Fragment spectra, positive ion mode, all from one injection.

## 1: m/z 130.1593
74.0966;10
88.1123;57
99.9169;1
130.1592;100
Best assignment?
Composition C8H20N+; not identified further. Likely class: Organonitrogen compounds. tR 12.3 min. CE 30.
Assigned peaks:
130.1592 C8H20N+ (precursor)
88.1123 C5H14N+ (loss of C3H6)
74.0966 C4H12N+ (loss of C4H8)

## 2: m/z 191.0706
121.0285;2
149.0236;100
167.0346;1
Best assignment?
Composition C11H11O3+; not identified further. tR 12.4 min. CE 30.
Assigned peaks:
149.0236 C8H5O3+ (loss of C3H6)
Possible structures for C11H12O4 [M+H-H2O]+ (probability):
2-propoxycarbonylbenzoic acid, CCCOC(=O)c1ccccc1C(=O)O (0.40)
other (0.60)

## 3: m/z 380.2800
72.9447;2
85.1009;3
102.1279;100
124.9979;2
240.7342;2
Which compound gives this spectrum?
Ion formula probably C22H38NO4+. tR 12.2 min. CE 30.
Assigned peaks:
102.1279 C6H16N+

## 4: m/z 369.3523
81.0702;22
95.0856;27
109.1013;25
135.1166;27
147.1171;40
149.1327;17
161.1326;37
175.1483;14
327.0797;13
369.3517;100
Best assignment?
Composition C27H45+; not identified further. tR 12.4 min. CE 30.
Assigned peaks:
369.3517 C27H45+ (precursor)
175.1483 C13H19+
161.1326 C12H17+
149.1327 C11H17+
147.1171 C11H15+
135.1166 C10H15+
109.1013 C8H13+
95.0856 C7H11+
81.0702 C6H9+

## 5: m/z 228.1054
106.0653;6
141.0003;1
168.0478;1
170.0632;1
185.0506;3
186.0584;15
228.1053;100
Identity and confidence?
Level 4: C11H17NO2S | [M+H]+. tR 12.3 min. CE 30.
Assigned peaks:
228.1053 C11H18NO2S+ (precursor)
186.0584 C8H12NO2S+ (loss of C3H6)
185.0506 C8H11NO2S+•
170.0632 C8H12NOS+ (loss of C3H6O)
168.0478 C8H10NOS+ (loss of C3H8O)
106.0653 C7H8N+

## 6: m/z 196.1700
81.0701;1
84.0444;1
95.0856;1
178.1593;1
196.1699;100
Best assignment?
Composition C12H22NO+; not identified further. tR 12.4 min. CE 30.
Assigned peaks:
196.1699 C12H22NO+ (precursor)
178.1593 C12H20N+ (loss of H2O)
95.0856 C7H11+
84.0444 C4H6NO+
81.0701 C6H9+

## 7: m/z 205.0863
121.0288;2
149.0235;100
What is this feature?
Composition C12H13O3+; not identified further. tR 12.4 min. CE 30.
Assigned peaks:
149.0235 C8H5O3+ (loss of C4H8)

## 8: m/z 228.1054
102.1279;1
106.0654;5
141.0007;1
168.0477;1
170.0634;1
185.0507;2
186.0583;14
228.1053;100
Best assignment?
Ion C11H18NO2S+; neutral C11H17NO2S, RDBE 4; structure open. tR 12.2 min. CE 30.
Assigned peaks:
228.1053 C11H18NO2S+ (precursor)
186.0583 C8H12NO2S+ (loss of C3H6)
185.0507 C8H11NO2S+•
170.0634 C8H12NOS+ (loss of C3H6O)
168.0477 C8H10NOS+ (loss of C3H8O)
141.0007 C6H5O2S+ (loss of C5H13N)
106.0654 C7H8N+

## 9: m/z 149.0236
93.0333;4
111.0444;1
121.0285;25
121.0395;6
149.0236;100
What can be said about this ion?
Composition C8H5O3+; not identified further. tR 12.3 min. CE 30.
Assigned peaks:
149.0236 C8H5O3+ (precursor)
121.0285 C7H5O2+ (loss of CO)
93.0333 C6H5O+ (loss of C2O2)

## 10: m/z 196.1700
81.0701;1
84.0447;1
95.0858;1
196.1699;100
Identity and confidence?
Composition C12H22NO+; not identified further. tR 12.3 min. CE 30.
Assigned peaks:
196.1699 C12H22NO+ (precursor)
95.0858 C7H11+
84.0447 C4H6NO+
81.0701 C6H9+

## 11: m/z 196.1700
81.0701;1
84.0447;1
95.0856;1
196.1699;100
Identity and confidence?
Composition C12H22NO+; not identified further. tR 12.3 min. CE 30.
Assigned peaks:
196.1699 C12H22NO+ (precursor)
95.0856 C7H11+
84.0447 C4H6NO+
81.0701 C6H9+

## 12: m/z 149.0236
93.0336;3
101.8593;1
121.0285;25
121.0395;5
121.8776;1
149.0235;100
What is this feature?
Composition C8H5O3+; not identified further. tR 12.4 min. CE 30.
Assigned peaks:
149.0235 C8H5O3+ (precursor)
121.0285 C7H5O2+ (loss of CO)
93.0336 C6H5O+ (loss of C2O2)

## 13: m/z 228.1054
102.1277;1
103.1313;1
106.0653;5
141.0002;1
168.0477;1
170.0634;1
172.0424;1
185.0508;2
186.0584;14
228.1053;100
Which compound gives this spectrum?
Level 4: C11H17NO2S | [M+H]+. tR 12.3 min. CE 30.
Assigned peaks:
228.1053 C11H18NO2S+ (precursor)
186.0584 C8H12NO2S+ (loss of C3H6)
185.0508 C8H11NO2S+•
172.0424 C7H10NO2S+ (loss of C4H8)
170.0634 C8H12NOS+ (loss of C3H6O)
168.0477 C8H10NOS+ (loss of C3H8O)
141.0002 C6H5O2S+ (loss of C5H13N)
106.0653 C7H8N+

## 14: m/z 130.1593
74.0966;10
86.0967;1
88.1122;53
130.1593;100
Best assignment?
Composition C8H20N+; not identified further. Likely class: Organonitrogen compounds. tR 12.2 min. CE 30.
Assigned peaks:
130.1593 C8H20N+ (precursor)
88.1122 C5H14N+ (loss of C3H6)
74.0966 C4H12N+ (loss of C4H8)

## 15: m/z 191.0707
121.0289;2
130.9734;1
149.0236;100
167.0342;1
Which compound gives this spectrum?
Composition C11H11O3+; not identified further. tR 12.4 min. CE 30.
Assigned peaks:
149.0236 C8H5O3+ (loss of C3H6)
Possible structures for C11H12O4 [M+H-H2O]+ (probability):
2-propoxycarbonylbenzoic acid, CCCOC(=O)c1ccccc1C(=O)O (0.30)
other (0.70)

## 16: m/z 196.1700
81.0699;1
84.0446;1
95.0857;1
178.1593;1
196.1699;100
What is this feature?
Composition C12H22NO+; not identified further. tR 12.2 min. CE 30.
Assigned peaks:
196.1699 C12H22NO+ (precursor)
178.1593 C12H20N+ (loss of H2O)
95.0857 C7H11+
84.0446 C4H6NO+
81.0699 C6H9+

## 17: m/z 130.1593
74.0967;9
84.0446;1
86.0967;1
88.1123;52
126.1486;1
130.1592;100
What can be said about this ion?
Composition C8H20N+; not identified further. tR 12.3 min. CE 30.
Assigned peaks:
130.1592 C8H20N+ (precursor)
88.1123 C5H14N+ (loss of C3H6)
74.0967 C4H12N+ (loss of C4H8)

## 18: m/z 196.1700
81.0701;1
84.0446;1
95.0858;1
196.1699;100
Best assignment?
Composition C12H22NO+; not identified further. tR 12.4 min. CE 30.
Assigned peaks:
196.1699 C12H22NO+ (precursor)
95.0858 C7H11+
84.0446 C4H6NO+
81.0701 C6H9+

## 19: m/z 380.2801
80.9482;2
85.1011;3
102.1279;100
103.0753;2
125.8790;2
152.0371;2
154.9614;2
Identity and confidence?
Ion formula probably C22H38NO4+. tR 12.4 min. CE 30.
Assigned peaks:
102.1279 C6H16N+

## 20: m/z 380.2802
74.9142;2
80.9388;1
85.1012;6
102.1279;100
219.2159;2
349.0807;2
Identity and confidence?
Ion formula probably C22H38NO4+. tR 12.4 min. CE 30.
Assigned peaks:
102.1279 C6H16N+
85.1012 C6H13+

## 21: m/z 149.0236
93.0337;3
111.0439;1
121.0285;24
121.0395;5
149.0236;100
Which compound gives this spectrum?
Composition C8H5O3+; not identified further. tR 12.2 min. CE 30.
Assigned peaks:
149.0236 C8H5O3+ (precursor)
121.0285 C7H5O2+ (loss of CO)
93.0337 C6H5O+ (loss of C2O2)

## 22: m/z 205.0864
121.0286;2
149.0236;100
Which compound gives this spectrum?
Composition C12H13O3+; not identified further. tR 12.2 min. CE 30.
Assigned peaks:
149.0236 C8H5O3+ (loss of C4H8)

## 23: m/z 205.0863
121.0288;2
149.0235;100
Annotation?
Composition C12H13O3+; not identified further. tR 12.4 min. CE 30.
Assigned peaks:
149.0235 C8H5O3+ (loss of C4H8)

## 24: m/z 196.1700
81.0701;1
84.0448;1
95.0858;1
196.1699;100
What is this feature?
Composition C12H22NO+; not identified further. tR 12.2 min. CE 30.
Assigned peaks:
196.1699 C12H22NO+ (precursor)
95.0858 C7H11+
84.0448 C4H6NO+
81.0701 C6H9+

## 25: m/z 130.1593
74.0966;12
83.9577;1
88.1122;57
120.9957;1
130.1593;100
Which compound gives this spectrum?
Composition C8H20N+; not identified further. Likely class: Organonitrogen compounds. tR 12.4 min. CE 30.
Assigned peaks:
130.1593 C8H20N+ (precursor)
88.1122 C5H14N+ (loss of C3H6)
74.0966 C4H12N+ (loss of C4H8)

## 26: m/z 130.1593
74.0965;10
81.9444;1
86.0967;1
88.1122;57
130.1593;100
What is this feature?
Composition C8H20N+; not identified further. Likely class: Organonitrogen compounds. tR 12.3 min. CE 30.
Assigned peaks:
130.1593 C8H20N+ (precursor)
88.1122 C5H14N+ (loss of C3H6)
74.0965 C4H12N+ (loss of C4H8)

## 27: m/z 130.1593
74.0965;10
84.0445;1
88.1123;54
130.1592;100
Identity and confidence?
Composition C8H20N+; not identified further. tR 12.2 min. CE 30.
Assigned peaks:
130.1592 C8H20N+ (precursor)
88.1123 C5H14N+ (loss of C3H6)
74.0965 C4H12N+ (loss of C4H8)

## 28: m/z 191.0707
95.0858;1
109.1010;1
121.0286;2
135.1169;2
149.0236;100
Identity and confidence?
Composition C11H11O3+; not identified further. tR 12.3 min. CE 30.
Assigned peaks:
149.0236 C8H5O3+ (loss of C3H6)

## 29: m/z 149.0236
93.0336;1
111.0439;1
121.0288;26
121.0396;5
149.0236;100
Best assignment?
Composition C8H5O3+; not identified further. tR 12.2 min. CE 30.
Assigned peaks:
149.0236 C8H5O3+ (precursor)
121.0288 C7H5O2+ (loss of CO)

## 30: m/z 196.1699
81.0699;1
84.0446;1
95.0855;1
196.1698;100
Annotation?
Composition C12H22NO+; not identified further. tR 12.4 min. CE 30.
Assigned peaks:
196.1698 C12H22NO+ (precursor)
95.0855 C7H11+
84.0446 C4H6NO+
81.0699 C6H9+

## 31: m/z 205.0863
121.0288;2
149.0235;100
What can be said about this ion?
Composition C12H13O3+; not identified further. tR 12.3 min. CE 30.
Assigned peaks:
149.0235 C8H5O3+ (loss of C4H8)

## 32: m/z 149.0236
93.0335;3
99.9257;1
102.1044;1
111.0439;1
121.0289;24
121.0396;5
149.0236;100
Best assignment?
Composition C8H5O3+; not identified further. tR 12.3 min. CE 30.
Assigned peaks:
149.0236 C8H5O3+ (precursor)
121.0289 C7H5O2+ (loss of CO)
93.0335 C6H5O+ (loss of C2O2)

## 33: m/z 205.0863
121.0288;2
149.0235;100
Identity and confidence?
Composition C12H13O3+; not identified further. tR 12.4 min. CE 30.
Assigned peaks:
149.0235 C8H5O3+ (loss of C4H8)

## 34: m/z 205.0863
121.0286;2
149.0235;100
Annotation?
Composition C12H13O3+; not identified further. tR 12.3 min. CE 30.
Assigned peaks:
149.0235 C8H5O3+ (loss of C4H8)

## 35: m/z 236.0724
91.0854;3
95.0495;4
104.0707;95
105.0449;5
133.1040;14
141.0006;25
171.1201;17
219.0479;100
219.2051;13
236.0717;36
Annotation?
Unknown. tR 12.4 min. CE 30.

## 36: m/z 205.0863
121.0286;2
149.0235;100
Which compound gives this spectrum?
Composition C12H13O3+; not identified further. tR 12.2 min. CE 30.
Assigned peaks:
149.0235 C8H5O3+ (loss of C4H8)

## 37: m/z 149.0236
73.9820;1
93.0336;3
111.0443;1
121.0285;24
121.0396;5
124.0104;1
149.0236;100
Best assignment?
Composition C8H5O3+; not identified further. tR 12.4 min. CE 30.
Assigned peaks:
149.0236 C8H5O3+ (precursor)
121.0285 C7H5O2+ (loss of CO)
93.0336 C6H5O+ (loss of C2O2)

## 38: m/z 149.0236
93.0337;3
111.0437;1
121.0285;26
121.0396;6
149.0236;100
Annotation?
Composition C8H5O3+; not identified further. tR 12.3 min. CE 30.
Assigned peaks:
149.0236 C8H5O3+ (precursor)
121.0285 C7H5O2+ (loss of CO)
93.0337 C6H5O+ (loss of C2O2)

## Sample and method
Organism: Arabidopsis thaliana
Acquired on: Thermo Q Exactive HF hybrid Orbitrap
Method: lipidomics, CSH C18, positive mode
Material: plant tissue
Title: Arabidopsis Nit1 knockout metabolomics
